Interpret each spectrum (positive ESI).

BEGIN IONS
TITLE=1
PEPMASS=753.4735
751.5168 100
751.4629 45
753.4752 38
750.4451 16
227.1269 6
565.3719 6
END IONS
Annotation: No annotation. Observed at 7.9 min.

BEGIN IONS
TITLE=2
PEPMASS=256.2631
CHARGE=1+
256.2621 100 C16H34NO+ (precursor)
102.0894 23 C5H12NO+
116.1047 9
88.0741 7 C4H10NO+
100.0722 5
END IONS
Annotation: Ion C16H34NO+, likely [M+H]+ of C16H33NO; structure open. Observed at 8.3 min.
Ranked candidates for C16H33NO [M+H]+: Palmitamide, CCCCCCCCCCCCCCCC(N)=O: 27%; N-tetradecylacetamide, CCCCCCCCCCCCCCNC(C)=O: 4%; none of these: 69%

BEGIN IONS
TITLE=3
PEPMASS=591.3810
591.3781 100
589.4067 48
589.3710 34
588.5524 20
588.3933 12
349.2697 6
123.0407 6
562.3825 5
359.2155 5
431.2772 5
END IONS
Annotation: No confident match or formula. Observed at 9.0 min.

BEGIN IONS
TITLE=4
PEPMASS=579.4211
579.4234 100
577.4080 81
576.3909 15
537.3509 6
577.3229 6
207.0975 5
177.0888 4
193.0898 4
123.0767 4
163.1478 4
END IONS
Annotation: Unknown. Observed at 9.3 min.

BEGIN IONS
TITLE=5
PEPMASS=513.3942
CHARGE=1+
203.1778 100 C15H23+
189.1621 57 C14H21+
191.1781 36 C14H23+
204.1805 19
201.1626 18 C15H21+
175.1466 10 C13H19+
393.3510 9
147.1155 9 C11H15+
133.0997 9 C10H13+
190.1658 9
END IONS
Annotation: Composition C33H53O4+; not identified further. Observed at 9.4 min.

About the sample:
Source: Homo sapiens
Acquired on: maXis
Preparation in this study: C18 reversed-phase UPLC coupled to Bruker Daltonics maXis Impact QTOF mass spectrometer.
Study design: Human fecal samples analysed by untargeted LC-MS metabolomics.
Method: C18 reversed-phase UPLC, Bruker maXis Impact QTOF
Material: feces
Title: ONR - Human- QTOF
Tags: human, fecal
